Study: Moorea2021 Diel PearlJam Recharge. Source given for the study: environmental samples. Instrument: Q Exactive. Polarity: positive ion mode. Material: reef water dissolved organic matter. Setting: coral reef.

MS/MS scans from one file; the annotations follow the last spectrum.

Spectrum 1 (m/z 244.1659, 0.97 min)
strong (>30%): 167.1069 [C10H15O2+ (CH7N3O lost)] 85.0650 [C5H9O+] 244.1654 [C11H22N3O3+ (precursor)]
medium (5-30%): 149.0963 [C10H13O+ (CH9N3O2 lost)] 107.0856 [C8H11+] 109.0649 [C7H9O+] 121.1014 [C9H13+] 100.1124 [C6H14N+] 125.0965 [C8H13O+] 131.0854 [C10H11+] 95.0857 [C7H11+] 81.0701 [C6H9+] 139.1119 [C9H15O+] 226.1547 [C11H20N3O2+ (H2O lost)] 97.1013 [C7H13+] 185.1174 [C10H17O3+ (CH5N3 lost)] 123.0806 [C8H11O+]
weak (<5%): 93.0700 [C7H9+] 198.0761 138.0549 79.0546 202.0700 210.0232
Spectrum 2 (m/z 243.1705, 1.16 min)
strong (>30%): 225.1601 [C12H21N2O2+ (H2O lost)] 243.1710 [C12H23N2O3+ (precursor)] 98.0965 [C6H12N+] 226.1441 [C12H20NO3+ (NH3 lost)]
medium (5-30%): 81.0701 [C6H9+] 207.1495 [C12H19N2O+ (2 H2O lost)] 196.1333 [C11H18NO2+ (CH5NO lost)] 116.1072 [C6H14NO+] 208.1334 [C12H18NO2+ (H2O + NH3 lost)] 100.1122 [C6H14N+] 214.1438 [C11H20NO3+ (CH3N lost)]
weak (<5%): 128.0709 115.1230 79.0545 140.0708
Spectrum 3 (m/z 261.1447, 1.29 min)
strong (>30%): 219.1343 [C9H19N2O4+ (C2H2O lost)] 139.0867 [C7H11N2O+] 201.1234 [C9H17N2O3+ (C2H4O2 lost)] 261.1454 [C11H21N2O5+ (precursor)]
medium (5-30%): 181.0973 [C9H13N2O2+ (C2H8O3 lost)] 243.1342 [C11H19N2O4+ (H2O lost)] 163.0868 [C9H11N2O+ (C2H10O4 lost)] 125.0712 [C6H9N2O+] 140.0709 [C7H10NO2+] 171.1130 [C8H15N2O2+ (C3H6O3 lost)]
weak (<5%): 183.1128 [C9H15N2O2+ (C2H6O3 lost)] 167.0822 [C8H11N2O2+ (C3H10O3 lost)] 99.0442 [C5H7O2+] 237.9087 243.1116
Spectrum 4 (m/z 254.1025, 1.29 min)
strong (>30%): 149.0235 [C8H5O3+] 89.0599 [C4H9O2+]
medium (5-30%): 236.0906 254.0986
weak (<5%): 237.0761 [C12H13O5+ (NH3 lost)]
Spectrum 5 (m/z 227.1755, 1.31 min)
strong (>30%): 100.1121 [C6H14N+] 227.1755 [C12H23N2O2+ (precursor)] 209.1650 [C12H21N2O+ (H2O lost)]
weak (<5%): 83.0858 210.1125
Spectrum 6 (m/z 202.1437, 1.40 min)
strong (>30%): 202.1435 [C10H20NO3+ (precursor)] 118.0863 [C5H12NO2+ (C5H8O lost)]
medium (5-30%): 85.0650 [C5H9O+] 99.0442 [C5H7O2+] 128.0706 [C6H10NO2+ (C4H10O lost)] 84.0447 [C4H6NO+] 126.0550 111.0440 [C6H7O2+ (C4H13NO lost)] 170.0816
weak (<5%): 143.0703 [C7H11O3+ (C3H9N lost)] 142.0865 [C7H12NO2+ (C3H8O lost)] 125.0596 [C7H9O2+ (C3H11NO lost)] 110.0600 [C6H8NO+ (C4H12O2 lost)] 83.0492 [C5H7O+] 184.0966 152.0710 156.0655 98.0605 [C5H8NO+] 166.0865 97.0646 [C6H9O+] 86.0596 [C4H8NO+] 124.0755 [C7H10NO+ (C3H10O2 lost)] 82.0655 [C5H8N+] 184.1339 [C10H18NO2+ (H2O lost)] 142.0495 100.0759 [C5H10NO+] 107.0853 [C8H11+ (C2H9NO3 lost)] 170.1171
Spectrum 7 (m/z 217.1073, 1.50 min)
strong (>30%): 155.0704 [C8H11O3+ (C2H6O2 lost)] 173.0810 [C8H13O4+ (C2H4O lost)] 217.1075 [C10H17O5+ (precursor)] 111.0442 [C6H7O2+]
medium (5-30%): 129.0547 [C6H9O3+ (C4H8O2 lost)] 83.0494 [C5H7O+] 101.0599 [C5H9O2+] 199.0966 [C10H15O4+ (H2O lost)] 154.0864 200.1279 89.0599 [C4H9O2+] 127.0758 [C7H11O2+ (C3H6O3 lost)]
weak (<5%): 109.0760 89.0236
Spectrum 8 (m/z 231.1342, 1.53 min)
strong (>30%): 86.0603 [C4H8NO+]
medium (5-30%): 178.0864 [C10H12NO2+ (2 H2O + NH3 lost)] 128.0707 [C6H10NO2+] 214.1076 [C10H16NO4+ (NH3 lost)] 150.0916 [C9H12NO+ (CH7NO3 lost)] 186.1126 [C9H16NO3+ (CH3NO lost)] 111.0441 [C6H7O2+] 100.0757 [C5H10NO+] 196.0971 [C10H14NO3+ (H2O + NH3 lost)]
weak (<5%): 109.1013 152.1073

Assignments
1 (244.1659): Ion formula probably C11H22N3O3+.
2 (243.1705): The ion is C12H23N2O3+.
3 (261.1447): Likely formula C11H20N2O5 ([M+H]+, ion C11H21N2O5+).
Structure candidates for C11H20N2O5 [M+H]+, most likely first: pochonicine, CC(=O)NCC1C(O)C(O)C2C(O)CC(CO)N12, p=0.12; none of these, p=0.88
4 (254.1025): The ion is C12H16NO5+.
5 (227.1755): The ion is C12H23N2O2+.
6 (202.1437): Likely formula C10H19NO3 ([M+H]+, ion C10H20NO3+).
7 (217.1073): The ion is C10H17O5+.
8 (231.1342): Likely formula C10H18N2O4 ([M+H]+, ion C10H19N2O4+). Likely class: Carboxylic acids and derivatives.
